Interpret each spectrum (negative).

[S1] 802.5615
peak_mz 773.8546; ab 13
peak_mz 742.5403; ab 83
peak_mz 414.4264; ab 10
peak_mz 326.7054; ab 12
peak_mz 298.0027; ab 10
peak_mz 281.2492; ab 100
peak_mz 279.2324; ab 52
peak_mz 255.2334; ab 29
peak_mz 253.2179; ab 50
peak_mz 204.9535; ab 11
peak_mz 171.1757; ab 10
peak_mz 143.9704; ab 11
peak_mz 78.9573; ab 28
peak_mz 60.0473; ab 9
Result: phosphatidylcholine; PC 34:2; C42H80NO8P; [M+HCOO]-. Sum composition; the individual chains are not resolved. Eluted at 418 s. Collision energy 40.
Peak assignments: 143.9704 C4O6-• | 171.1757 C11H23O- | 253.2179 C16H29O2- | 255.2334 C16H31O2- | 279.2324 C18H31O2- | 281.2492 C18H33O2- | 742.5403 C41H77NO8P-

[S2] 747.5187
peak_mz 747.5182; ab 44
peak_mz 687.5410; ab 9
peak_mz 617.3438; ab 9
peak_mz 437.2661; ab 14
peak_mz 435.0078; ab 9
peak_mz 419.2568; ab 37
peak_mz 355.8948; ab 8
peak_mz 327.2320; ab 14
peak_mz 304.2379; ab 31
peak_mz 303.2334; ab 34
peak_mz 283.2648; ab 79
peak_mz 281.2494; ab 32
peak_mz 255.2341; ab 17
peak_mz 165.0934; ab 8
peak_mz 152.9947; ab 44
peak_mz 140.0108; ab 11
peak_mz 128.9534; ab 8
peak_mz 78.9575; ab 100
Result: PG 16:0_18:1, C40H77O10P, [M-H]-; phosphatidylglycerol (or its isomer BMP) by its class-specific fragments. Double-bond positions are not determined. Eluted at 422 s. Collision energy 40.
Peak assignments: 140.0108 C6H4O4-• | 283.2648 C18H35O2- | 303.2334 C20H31O2- | 327.2320 C22H31O2- | 419.2568 C21H40O6P- | 437.2661 C21H42O7P- | 747.5182 precursor

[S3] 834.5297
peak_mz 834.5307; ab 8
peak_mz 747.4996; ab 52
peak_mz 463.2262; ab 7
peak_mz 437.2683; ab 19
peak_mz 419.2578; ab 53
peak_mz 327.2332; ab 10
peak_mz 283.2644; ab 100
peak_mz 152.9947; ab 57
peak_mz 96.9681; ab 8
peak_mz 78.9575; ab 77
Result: Head-group and chain ions give phosphatidylserine: PS 18:0_22:6, C46H78NO10P, [M-H]-. Eluted at 423 s. Collision energy 40.
Peak assignments: 283.2644 C18H35O2- | 327.2332 C22H31O2- | 419.2578 C28H35O3- | 463.2262 C25H36O6P- | 834.5307 precursor

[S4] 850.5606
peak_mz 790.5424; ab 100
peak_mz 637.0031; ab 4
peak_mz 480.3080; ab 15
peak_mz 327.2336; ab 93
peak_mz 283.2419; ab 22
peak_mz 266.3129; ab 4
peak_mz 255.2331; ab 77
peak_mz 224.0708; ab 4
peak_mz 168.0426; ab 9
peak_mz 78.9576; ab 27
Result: Level 3: PC 16:0_22:6 | C46H80NO8P | [M+HCOO]-. Eluted at 425 s. Collision energy 40.
Peak assignments: 168.0426 C4H11NO4P- | 224.0708 C14H10NO2- | 255.2331 C16H31O2- | 327.2336 C22H31O2- | 480.3080 C23H47NO7P-

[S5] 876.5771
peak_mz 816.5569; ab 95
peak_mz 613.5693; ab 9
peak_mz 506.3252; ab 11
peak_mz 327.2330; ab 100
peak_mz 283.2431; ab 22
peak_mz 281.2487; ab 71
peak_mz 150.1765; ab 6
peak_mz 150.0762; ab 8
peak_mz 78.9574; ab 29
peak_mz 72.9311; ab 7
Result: Lipid: PC 18:1_22:6 (C48H82NO8P, [M+HCOO]-). Chain lengths come from the fragments; sn-positions and double-bond positions are open. Eluted at 425 s. Collision energy 40.
Peak assignments: 150.0762 C5H12NO4- | 281.2487 C18H33O2- | 283.2431 C21H31- | 327.2330 C22H31O2- | 506.3252 C25H49NO7P-

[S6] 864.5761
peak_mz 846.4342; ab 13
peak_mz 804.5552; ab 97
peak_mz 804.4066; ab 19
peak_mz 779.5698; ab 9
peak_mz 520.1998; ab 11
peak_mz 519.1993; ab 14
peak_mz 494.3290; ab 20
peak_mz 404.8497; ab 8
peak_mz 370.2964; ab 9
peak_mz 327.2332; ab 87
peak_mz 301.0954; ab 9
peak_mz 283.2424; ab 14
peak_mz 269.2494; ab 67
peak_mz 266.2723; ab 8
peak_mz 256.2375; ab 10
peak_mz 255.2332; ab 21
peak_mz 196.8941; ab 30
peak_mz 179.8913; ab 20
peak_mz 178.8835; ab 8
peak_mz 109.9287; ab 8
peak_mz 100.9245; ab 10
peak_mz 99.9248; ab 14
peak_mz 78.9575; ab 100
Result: [M+HCOO]- of PC 17:0_22:6, C47H82NO8P (rule-based lipid annotation). Double-bond positions are not determined. Eluted at 427 s. Collision energy 40.
Peak assignments: 255.2332 C16H31O2- | 269.2494 C17H33O2- | 283.2424 C21H31- | 327.2332 C22H31O2- | 370.2964 C21H40NO4- | 804.5552 C46H79NO8P-

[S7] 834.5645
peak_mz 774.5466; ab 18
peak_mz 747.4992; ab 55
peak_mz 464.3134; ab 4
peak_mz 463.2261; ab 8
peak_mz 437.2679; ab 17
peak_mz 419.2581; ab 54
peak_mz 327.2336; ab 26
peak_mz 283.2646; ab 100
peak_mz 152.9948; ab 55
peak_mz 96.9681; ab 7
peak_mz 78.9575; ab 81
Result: Composition C47H81NO9P-; not identified further. Class: Glycerophospholipids. Confidence 0.95. Eluted at 428 s. Collision energy 40.
Peak assignments: 152.9948 C3H6O5P- | 283.2646 C18H35O2- | 327.2336 C22H31O2- | 419.2581 C28H35O3- | 437.2679 C21H42O7P- | 463.2261 C25H36O6P- | 464.3134 C23H47NO6P- | 747.4992 C46H70NO5P-•

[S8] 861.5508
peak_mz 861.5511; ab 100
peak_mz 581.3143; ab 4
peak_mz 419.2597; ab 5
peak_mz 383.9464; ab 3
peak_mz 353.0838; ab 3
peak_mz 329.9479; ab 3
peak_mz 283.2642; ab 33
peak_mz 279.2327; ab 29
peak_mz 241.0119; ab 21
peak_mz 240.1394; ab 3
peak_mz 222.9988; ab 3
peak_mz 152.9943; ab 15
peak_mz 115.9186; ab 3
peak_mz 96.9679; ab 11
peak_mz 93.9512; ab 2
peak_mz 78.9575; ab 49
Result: PI 18:0_18:2, C45H83O13P, [M-H]-; phosphatidylinositol by its class-specific fragments. Eluted at 432 s. Collision energy 40.
Peak assignments: 241.0119 C6H10O8P- | 279.2327 C18H31O2- | 283.2642 C18H35O2- | 419.2597 C28H35O3- | 861.5511 precursor

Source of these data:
Organism or sample type: Mus musculus
Acquired on: Thermo Q Exactive Plus Orbitrap
Study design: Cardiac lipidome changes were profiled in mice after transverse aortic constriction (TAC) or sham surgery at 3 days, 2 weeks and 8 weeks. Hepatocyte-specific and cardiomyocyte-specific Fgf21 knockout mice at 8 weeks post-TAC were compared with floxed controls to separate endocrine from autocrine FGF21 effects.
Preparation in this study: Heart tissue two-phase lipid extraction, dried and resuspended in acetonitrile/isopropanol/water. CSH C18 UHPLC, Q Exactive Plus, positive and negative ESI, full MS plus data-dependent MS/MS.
Material: heart
Method: negative ion mode, reversed phase C18
Genotype: Fgf21 floxed control (wild type)
Time: 3 days post-surgery
Treatment: sham surgery (control)
Title: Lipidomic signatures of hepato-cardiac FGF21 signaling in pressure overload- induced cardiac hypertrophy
